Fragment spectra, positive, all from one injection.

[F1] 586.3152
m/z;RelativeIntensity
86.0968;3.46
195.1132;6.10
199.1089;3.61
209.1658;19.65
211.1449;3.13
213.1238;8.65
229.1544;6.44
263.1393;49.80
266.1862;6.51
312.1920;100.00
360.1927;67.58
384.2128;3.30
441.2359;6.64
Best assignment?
Unassigned. Observed at 197 s.

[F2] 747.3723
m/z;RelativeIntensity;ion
86.0966;23.50;C5H12N+
116.0707;12.07;C5H10NO2+
136.0758;9.20;C8H10NO+
233.1288;100.00;C13H17N2O2+
261.1236;36.65;C14H17N2O3+
279.1335;3.62;
372.1920;4.79;C20H26N3O4+
376.1871;18.04;C19H26N3O5+
469.2444;10.18;
Annotation?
Ion C39H51N6O9+, likely [M+H]+ of C39H50N6O9; structure open. Likely class: Polypeptides. Confidence 0.97. Observed at 199 s.
Ranked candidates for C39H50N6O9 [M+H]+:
- CC(C)CC(NC(=O)C(Cc1ccccc1)NC(=O)C1CCC(=O)N1)C(=O)N1CCCC1C(=O)NC(Cc1ccc(O)cc1)C(=O)N1CCCC1C(=O)O (in silico) (0.18)
- none of these (0.82)

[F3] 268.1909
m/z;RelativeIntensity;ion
79.0545;100.00;C6H7+ loss of C9H19NO3
95.0856;19.84;C7H11+ loss of C8H15NO3
111.0804;6.54;C7H11O+ loss of C8H15NO2
119.0856;66.80;C9H11+ loss of C6H15NO3
132.1021;4.03;C6H14NO2+ loss of C9H12O
137.0963;37.16;C9H13O+ loss of C6H13NO2
144.1020;3.94;
154.1228;29.88;C9H16NO+ loss of C6H10O2
208.2060;4.40;
268.1909;19.02;C15H26NO3+ precursor
Best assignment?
Composition C15H26NO3+; not identified further. Confidence 1.00. Observed at 205 s.

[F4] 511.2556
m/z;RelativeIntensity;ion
130.0650;14.56;C9H8N+
227.1180;77.54;C14H15N2O+
229.1546;12.18;C11H21N2O3+
255.1127;100.00;C15H15N2O2+
283.1074;36.62;C16H15N2O3+
380.1607;5.14;C21H22N3O4+ loss of C6H13NO2
Which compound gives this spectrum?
Ion C27H35N4O6+, likely [M+H]+ of C27H34N4O6; structure open. Confidence 0.95. Observed at 206 s.

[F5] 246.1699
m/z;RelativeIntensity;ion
86.0966;100.00;C5H12N+ loss of C7H12O4
132.1019;30.13;C6H14NO2+ loss of C6H10O2
200.1646;48.17;C11H22NO2+ loss of CH2O2
Identity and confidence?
Composition C12H24NO4+; not identified further. Confidence 1.00. Observed at 207 s.

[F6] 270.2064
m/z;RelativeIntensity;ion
81.0700;20.78;C6H9+ loss of C9H19NO3
83.0856;4.57;C6H11+ loss of C9H17NO3
93.0700;5.91;C7H9+ loss of C8H19NO3
95.0854;4.49;C7H11+ loss of C8H17NO3
97.0649;5.33;C6H9O+ loss of C9H19NO2
121.1011;13.18;C9H13+ loss of C6H15NO3
132.1019;6.91;C6H14NO2+ loss of C9H14O
138.1277;24.68;C9H16N+ loss of C6H12O3
139.1116;8.32;C9H15O+ loss of C6H13NO2
140.1070;13.02;C8H14NO+ loss of C7H14O2
156.1384;100.00;C9H18NO+ loss of C6H10O2
182.1176;5.24;C10H16NO2+ loss of C5H12O
252.1957;26.39;C15H26NO2+ loss of H2O
270.2062;49.39;C15H28NO3+ precursor
Best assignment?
Ion C15H28NO3+, likely [M+H]+ of C15H27NO3; structure open. Confidence 0.86. Observed at 211 s.

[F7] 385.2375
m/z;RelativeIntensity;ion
79.0546;60.11;C6H7+
81.0701;72.22;C6H9+
91.0542;90.58;C7H7+
93.0699;45.46;C7H9+
105.0700;100.00;C8H9+
107.0854;57.37;C8H11+
109.1011;79.64;C8H13+
117.0697;80.13;C9H9+
129.0698;69.78;C10H9+
131.0493;54.59;C9H7O+
131.0855;48.58;C10H11+
133.1009;72.51;C10H13+
155.0856;58.20;C12H11+
169.1016;39.40;C13H13+
What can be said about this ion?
Composition C24H33O4+; not identified further. Confidence 1.00. Observed at 225 s.
Ranked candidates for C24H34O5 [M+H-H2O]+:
- macrolactin F, CC1CCCC=CCCC(=O)CC(O)CC=CC=CC(O)CC=CC=CC(=O)O1 (0.09)
- CCC1CCCC(O)C(C)C(=O)C=CC=CCC(O)CC=CC=CC=CC(=O)O1 (0.05)
- none of these (0.86)

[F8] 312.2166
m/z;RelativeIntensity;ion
81.0701;24.32;C6H9+
93.0698;20.86;C7H9+
107.0855;14.44;C8H11+
121.0650;13.95;C8H9O+ loss of C9H21NO3
121.1012;26.46;C9H13+ loss of C8H17NO4
132.1020;18.48;C6H14NO2+ loss of C11H16O2
135.1169;38.23;C10H15+ loss of C7H15NO4
145.1013;32.81;C11H13+ loss of C6H17NO4
154.1595;10.13;C10H20N+ loss of C7H10O4
163.1118;100.00;C11H15O+ loss of C6H15NO3
180.1383;60.89;C11H18NO+ loss of C6H12O3
198.1485;10.72;C11H20NO2+ loss of C6H10O2
276.1960;16.38;C17H26NO2+ loss of 2 H2O
294.2060;57.47;C17H28NO3+ loss of H2O
What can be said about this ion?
Composition C17H30NO4+; not identified further. Confidence 0.99. Observed at 235 s.

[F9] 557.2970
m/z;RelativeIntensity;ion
86.9016;3.11;
95.8825;4.47;
98.0600;5.58;C5H8NO+
126.0552;5.68;C6H8NO2+
170.1176;5.33;C9H16NO2+
195.1134;3.13;
263.1393;90.28;C14H19N2O3+
272.0514;3.02;
295.1646;39.33;C15H23N2O4+
360.1918;100.00;C19H26N3O4+ loss of C10H15NO3
392.2182;3.74;
What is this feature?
Ion C29H41N4O7+, likely [M+H]+ of C29H40N4O7; structure open. Confidence 0.99. Observed at 245 s.

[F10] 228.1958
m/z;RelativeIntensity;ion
81.0701;35.55;C6H9+ loss of C7H17NO2
83.0857;36.50;C6H11+ loss of C7H15NO2
93.0699;10.71;C7H9+ loss of C6H17NO2
95.0856;100.00;C7H11+ loss of C6H15NO2
97.1013;25.98;C7H13+ loss of C6H13NO2
109.1013;63.18;C8H13+ loss of C5H13NO2
119.0856;17.42;C9H11+ loss of C4H15NO2
133.1012;21.84;C10H13+ loss of C3H13NO2
147.1170;13.11;C11H15+ loss of C2H11NO2
151.1483;11.97;C11H19+ loss of C2H7NO2
175.1482;76.22;C13H19+ loss of 2 H2O + NH3
193.1588;33.54;C13H21O+ loss of H2O + NH3
211.1693;10.28;C13H23O2+ loss of NH3
228.1961;14.17;C13H26NO2+ precursor
Best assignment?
Composition C13H26NO2+; not identified further. Likely class: Fatty Acyls. Confidence 1.00. Observed at 248 s.

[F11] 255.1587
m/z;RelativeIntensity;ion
95.0856;3.85;
109.1013;15.71;C8H13+ loss of C6H10O4
125.0966;4.07;C8H13O+ loss of C6H10O3
135.0806;3.37;
137.0961;5.25;C9H13O+ loss of C5H10O3
139.0754;12.16;C8H11O2+ loss of C6H12O2
149.1327;11.70;C11H17+ loss of C3H6O4
151.1482;10.23;C11H19+ loss of C3H4O4
167.1431;10.15;C11H19O+ loss of C3H4O3
191.1429;3.82;
193.1589;3.64;
195.1380;100.00;C12H19O2+ loss of C2H4O2
255.1593;11.10;C14H23O4+ precursor
Which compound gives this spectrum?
Ion C14H23O4+, likely [M+H]+ of C14H22O4; structure open. Confidence 0.91. Observed at 251 s.

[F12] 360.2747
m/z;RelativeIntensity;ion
102.0550;32.74;C4H8NO2+
120.0656;100.00;C4H10NO3+
324.2526;5.11;C19H34NO3+ loss of 2 H2O
342.2637;14.23;C19H36NO4+ loss of H2O
Which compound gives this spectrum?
Ion C19H38NO5+, likely [M+H]+ of C19H37NO5; structure open. Likely class: Carboxylic acids and derivatives. Confidence 0.99. Observed at 257 s.
Ranked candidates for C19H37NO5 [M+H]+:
- CC(O)C(NC(=O)CCCCCCCCCCCCCCO)C(=O)O (in silico) (0.09)
- CCCCCCCCCCCCC(O)CC(=O)NC(C(=O)O)C(C)O (in silico) (0.05)
- 4-hydroxy-2-(3-hydroxypentadecanoylamino)butanoic acid, CCCCCCCCCCCCC(O)CC(=O)NC(CCO)C(=O)O (in silico) (0.03)
- none of these (0.83)

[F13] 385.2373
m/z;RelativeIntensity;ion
81.0700;49.80;C6H9+
91.0543;34.30;C7H7+
95.0855;32.54;C7H11+
97.1012;67.92;C7H13+
117.0699;64.01;C9H9+
123.0440;29.76;C7H7O2+
129.0698;45.24;C10H9+
131.0855;100.00;C10H11+
143.0855;31.20;C11H11+
155.0858;32.37;C12H11+
157.1015;36.47;C12H13+
169.1015;41.99;C13H13+
181.1015;28.76;C14H13+
207.1173;36.74;C16H15+ loss of C8H18O4
Annotation?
Composition C24H33O4+; not identified further. Confidence 1.00. Observed at 260 s.

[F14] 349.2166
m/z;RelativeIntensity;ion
91.0543;24.39;C7H7+
117.0700;20.65;C9H9+
129.0700;26.29;C10H9+
155.0854;29.15;C12H11+ loss of C12H18O2
167.0860;21.24;C13H11+ loss of C11H18O2
169.1014;28.08;C13H13+ loss of C11H16O2
181.1013;29.96;C14H13+ loss of C10H16O2
183.1168;22.11;C14H15+ loss of C10H14O2
185.1326;32.45;C14H17+ loss of C10H12O2
207.1164;23.00;C16H15+ loss of C8H14O2
209.1323;26.37;C16H17+ loss of C8H12O2
237.1639;23.93;C18H21+ loss of C6H8O2
238.1709;30.88;C18H22+•
349.2170;100.00;C24H29O2+ precursor
Identity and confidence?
Composition C24H29O2+; not identified further. Confidence 0.99. Observed at 280 s.

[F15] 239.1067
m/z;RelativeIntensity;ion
105.0337;5.21;C7H5O+ loss of C9H10O
133.9680;5.34;
153.0701;11.38;C12H9+ loss of C4H6O2
154.0776;27.44;C12H10+•
155.0862;6.37;C12H11+ loss of C4H4O2
165.0700;12.46;C13H9+ loss of C3H6O2
167.0865;4.86;C13H11+ loss of C3H4O2
178.0777;35.38;C14H10+•
193.1012;75.10;C15H13+ loss of CH2O2
203.0849;19.13;C16H11+ loss of 2 H2O
206.0722;5.93;
211.1122;5.61;C15H15O+ loss of CO
221.0963;100.00;C16H13O+ loss of H2O
239.1068;72.61;C16H15O2+ precursor
Annotation?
Composition C16H15O2+; not identified further. Confidence 0.99. Observed at 284 s.

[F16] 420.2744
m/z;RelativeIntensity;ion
79.0545;47.02;C6H7+
81.0701;32.67;C6H9+
91.0544;52.29;C7H7+
93.0699;45.61;C7H9+
105.0700;87.70;C8H9+
107.0855;35.16;C8H11+
117.0699;94.14;C9H9+
129.0699;100.00;C10H9+
131.0860;37.18;C10H11+
133.1012;75.59;C10H13+
155.0855;62.35;C12H11+
171.1170;45.51;C13H15+
183.0806;85.11;C13H11O+
367.2273;37.87;C24H31O3+ loss of 2 H2O + NH3
Best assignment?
Composition C24H38NO5+; not identified further. Confidence 1.00. Observed at 285 s.

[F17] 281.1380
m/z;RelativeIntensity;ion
81.0340;3.72;
83.0493;10.22;C5H7O+ loss of C10H14O4
85.0285;10.05;C4H5O2+ loss of C11H16O3
91.0391;6.92;C3H7O3+ loss of C12H14O2
107.0856;50.93;C8H11+ loss of C7H10O5
111.0440;6.08;C6H7O2+ loss of C9H14O3
119.0857;7.78;C9H11+ loss of C6H10O5
129.0545;8.88;C6H9O3+ loss of C9H12O2
135.0805;100.00;C9H11O+ loss of C6H10O4
147.0651;9.58;C6H11O4+ loss of C9H10O
Annotation?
Composition C15H21O5+; not identified further. Confidence 0.99. Observed at 290 s.
Ranked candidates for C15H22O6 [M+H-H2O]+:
- Cc1ccc(C2OC(CO)C(O)C(C(O)CO)O2)cc1C (0.09)
- Cc1ccc(C2OCC(O)C(C(O)C(O)CO)O2)c(C)c1 (0.05)
- none of these (0.86)

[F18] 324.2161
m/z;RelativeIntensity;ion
81.0701;100.00;C6H9+
83.0493;9.76;C5H7O+
95.0855;36.43;C7H11+
107.0855;10.68;C8H11+
109.1014;24.57;C8H13+
119.0856;6.40;C9H11+
121.1015;15.32;C9H13+
135.1171;16.46;C10H15+ loss of C8H15NO4
137.1326;17.90;C10H17+ loss of C8H13NO4
145.1013;3.76;
159.1172;6.16;C12H15+ loss of C6H15NO4
191.1786;11.57;C14H23+ loss of C4H7NO4
201.1638;3.97;
219.1746;13.06;C15H23O+ loss of C3H7NO3
Which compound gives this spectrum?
Composition C18H30NO4+; not identified further. Likely class: Prenol lipids. Confidence 1.00. Observed at 291 s.

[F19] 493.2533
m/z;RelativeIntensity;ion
81.0701;3.95;
85.1014;4.34;C6H13+
95.0856;6.06;C7H11+
176.9917;3.82;
195.0030;100.00;C3H9NaO6P+
299.2577;34.91;C18H35O3+ loss of C3H8NaO6P
493.2540;11.08;C21H43NaO9P+ precursor
What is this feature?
Lipid LPG 15:0 (C21H43O9P, [M+Na]+); chains and positions are not fixed. Confidence 0.91. Observed at 293 s.

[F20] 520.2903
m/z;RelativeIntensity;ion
79.0544;52.83;C6H7+
91.0543;56.35;C7H7+
105.0699;93.21;C8H9+
117.0700;100.00;C9H9+
129.0700;92.24;C10H9+
131.0856;52.83;C10H11+
133.1012;96.39;C10H13+
155.0856;84.86;C12H11+
171.1168;53.61;C13H15+
173.0965;50.54;C12H13O+
183.0806;95.56;C13H11O+
201.0910;54.05;C13H13O2+
349.2169;62.16;
367.2264;65.04;C24H31O3+ loss of C4H11NO5
What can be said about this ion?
Ion C28H42NO8+, likely [M+NH4]+ of C28H38O8; structure open. Confidence 0.99. Observed at 300 s.
Ranked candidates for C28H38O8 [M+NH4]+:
- 7-O-succinyl macrolactin A, CC1CCCC=CC=CC(O)CC(O)CC=CC=CC(OC(=O)CCC(=O)O)CC=CC=CC(=O)O1 (0.41)
- none of these (0.59)

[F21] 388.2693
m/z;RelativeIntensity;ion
83.0858;3.57;
84.0445;46.26;C4H6NO+
102.0549;30.81;C4H8NO2+
130.0500;100.00;C5H8NO3+
135.1172;3.88;
148.0605;88.87;C5H10NO4+
370.2586;14.97;C20H36NO5+ loss of H2O
388.2721;9.41;C20H38NO6+ precursor
Identity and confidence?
Ion C20H38NO6+, likely [M+H]+ of C20H37NO6; structure open. Likely class: Carboxylic acids and derivatives. Confidence 0.99. Observed at 300 s.

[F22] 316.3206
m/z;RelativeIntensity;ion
80.9478;0.73;
85.1014;1.35;C6H13+
88.0757;12.24;
106.0863;22.91;
178.1886;0.77;
215.2748;0.76;
298.3094;0.75;
316.3209;100.00;C19H42NO2+ precursor
Which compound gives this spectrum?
Composition C19H42NO2+; not identified further. Confidence 1.00. Observed at 305 s.

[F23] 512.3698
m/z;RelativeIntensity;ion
84.0445;19.84;C4H6NO+
102.0550;29.66;C4H8NO2+
115.0866;100.00;C5H11N2O+
268.2645;10.31;C17H34NO+
370.2950;5.50;C21H40NO4+ loss of C6H10N2O2
398.2897;6.30;C22H40NO5+ loss of C5H10N2O
What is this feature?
Ion C27H50N3O6+, likely [M+H]+ of C27H49N3O6; structure open. Likely class: Carboxylic acids and derivatives. Confidence 0.92. Observed at 309 s.
Ranked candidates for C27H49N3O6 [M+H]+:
- CCCCCCCCCCCCCCC(O)CC(=O)NC(CCC(=O)O)C(=O)N1CCCC1C(N)=O (in silico) (0.06)
- CCCCCCCCCCCCCCC(O)CC(=O)NC(CCC(=O)O)C(=O)NC1CCCNC1=O (in silico) (0.04)
- none of these (0.90)

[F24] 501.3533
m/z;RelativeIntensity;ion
84.0445;60.01;C4H6NO+
86.0966;9.42;C5H12N+
102.0550;100.00;C4H8NO2+
130.0498;6.26;C5H8NO3+
132.1019;7.54;C6H14NO2+
223.2060;10.39;C15H27O+
240.2324;46.12;C15H30NO+
258.2426;5.40;C15H32NO2+
342.2647;22.57;C19H36NO4+ loss of C7H13NO3
370.2593;20.83;C20H36NO5+ loss of C6H13NO2
What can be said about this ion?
Ion C26H49N2O7+, likely [M+H]+ of C26H48N2O7; structure open. Likely class: Carboxylic acids and derivatives. Confidence 1.00. Observed at 311 s.

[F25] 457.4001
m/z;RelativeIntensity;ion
83.0856;1.24;
88.0757;2.76;C4H10NO+
97.1012;1.22;
112.0758;5.00;C6H10NO+
114.0554;1.48;
116.0706;37.89;C5H10NO2+
158.0813;14.48;C7H12NO3+
380.3163;9.43;C23H42NO3+ loss of C3H11NO
398.3267;19.27;C23H44NO4+ loss of C3H9N
457.4000;100.00;C26H53N2O4+ precursor
Best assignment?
Composition C26H53N2O4+; not identified further. Confidence 0.99. Observed at 312 s.

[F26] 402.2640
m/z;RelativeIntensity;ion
79.0545;61.91;C6H7+
81.0701;70.36;C6H9+
91.0543;82.57;C7H7+
93.0700;82.28;C7H9+
95.0857;87.11;C7H11+
105.0700;70.70;C8H9+
117.0699;100.00;C9H9+
129.0699;66.36;C10H9+
131.0856;64.94;C10H11+
143.0857;66.06;C11H11+
145.1013;62.60;C11H13+
157.1009;55.52;C12H13+
181.1012;75.54;C14H13+
183.1168;51.46;C14H15+
Best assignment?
Composition C24H36NO4+; not identified further. Confidence 1.00. Observed at 313 s.

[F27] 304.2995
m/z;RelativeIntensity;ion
91.0543;39.23;C7H7+
212.2373;22.96;C14H30N+ loss of C7H8
304.2996;100.00;C21H38N+ precursor
Which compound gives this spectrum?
Composition C21H38N+; not identified further. Likely class: Benzene and substituted derivatives. Confidence 1.00. Observed at 314 s.

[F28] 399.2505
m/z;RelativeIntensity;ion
83.0857;25.34;C6H11+
84.0809;5.58;
98.9842;19.84;H4O4P+
101.0961;33.86;C6H13O+ (*CCOCCCC)
124.9998;5.37;C2H6O4P+
143.0105;17.44;C2H8O5P+
199.0729;100.00;C6H16O5P+
243.0990;3.43;C8H20O6P+ loss of C10H20O
299.1614;40.48;C12H28O6P+ (*OP(=O)(OCCOCCCC)OCCOCCCC)
399.2506;6.22;C18H40O7P+ precursor
What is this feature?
Level 2: Tri(butoxyethyl)phosphate | C18H39O7P | [M+H]+ | CCCCOCCOP(=O)(OCCOCCCC)OCCOCCCC. Observed at 315 s.

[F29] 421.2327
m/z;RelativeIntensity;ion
80.9480;1.83;
90.9768;2.02;
146.9818;28.83;C2H5NaO4P+
158.9643;1.10;
203.0442;4.74;C6H13NaO4P+
221.0546;9.44;C6H15NaO5P+
321.1064;0.87;
321.1437;25.95;C12H27NaO6P+ loss of C6H12O
421.2326;100.00;C18H39NaO7P+ precursor
What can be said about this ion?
Ion C18H39NaO7P+, likely [M+Na]+ of C18H39O7P; structure open. Confidence 1.00. Observed at 316 s.
Ranked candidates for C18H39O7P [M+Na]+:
- Tri(butoxyethyl)phosphate, CCCCOCCOP(=O)(OCCOCCCC)OCCOCCCC (0.17)
- none of these (0.83)

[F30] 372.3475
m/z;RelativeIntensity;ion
81.0702;59.03;C6H9+
83.0858;100.00;C6H11+
95.0856;61.43;C7H11+
97.1013;93.07;C7H13+
109.1013;32.32;C8H13+
111.1170;54.30;C8H15+
121.1013;22.47;C9H13+
123.1171;22.52;C9H15+
135.1168;21.41;C10H15+
301.2894;28.05;C22H37+ loss of H9NO3
319.3006;37.70;C22H39O+ loss of 2 H2O + NH3
336.3260;22.44;C22H42NO+ loss of 2 H2O
354.3367;35.60;C22H44NO2+ loss of H2O
355.3216;29.96;C22H43O3+ loss of NH3
What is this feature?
Composition C22H46NO3+; not identified further. Confidence 1.00. Observed at 317 s.

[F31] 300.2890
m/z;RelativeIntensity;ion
83.0856;8.02;C6H11+
97.1012;11.81;C7H13+
240.2688;46.34;C16H34N+ loss of C2H4O2
282.2792;100.00;C18H36NO+ loss of H2O
Annotation?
Ion C18H38NO2+, likely [M+H]+ of C18H37NO2; structure open. Confidence 0.96. Observed at 318 s.

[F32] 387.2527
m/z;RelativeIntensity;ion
79.0545;100.00;C6H7+
81.0702;71.00;C6H9+
91.0543;78.42;C7H7+
93.0701;67.19;C7H9+
105.0700;66.65;C8H9+
107.0856;62.30;C8H11+
117.0699;58.40;C9H9+
129.0699;57.62;C10H9+
131.0856;98.54;C10H11+
133.1013;70.80;C10H13+
135.1169;62.40;C10H15+
145.1011;58.45;C11H13+
149.1324;73.73;C11H17+
157.1013;53.42;C12H13+
Identity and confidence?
Ion C24H35O4+, likely [M+H]+ of C24H34O4; structure open. Confidence 0.88. Observed at 320 s.

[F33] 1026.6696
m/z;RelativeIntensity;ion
84.0446;13.87;C4H6NO+
86.0966;75.59;C5H12N+
102.0550;23.84;C4H8NO2+
199.1803;36.06;C11H23N2O+
201.1235;18.04;C9H17N2O3+
212.2010;25.90;C13H26NO+
227.1757;33.20;C12H23N2O2+
314.2319;24.35;C17H32NO4+
328.1872;12.88;
342.2286;100.00;
441.2695;21.44;
455.3123;51.61;
568.3958;31.20;
685.4514;24.39;
Best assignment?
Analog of Surfactin A (CC(C)CCCCCCCC1CC(=O)NC(CCC(=O)O)C(=O)NC(CC(C)C)C(=O)NC(CC(C)C)C(=O)NC(C(C)C)C(=O)NC(CC(=O)O)C(=O)NC(CC(C)C)C(=O)NC(CC(C)C)C(=O)O1); mass difference +18.0106, +H2O. That gives C51H92N7O14+. Suggests water added: a hydrated form, or a less dehydrated ion of the same compound. The scaffold is a hypothesis. Observed at 320 s.

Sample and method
Sample origin: Bacillus
MS platform: Q Exactive
Run details: medium: M solid medium; strain: 6639; setting: 37 C incubation
Project: Bacillus 6639
Tags: Bacillus 6639
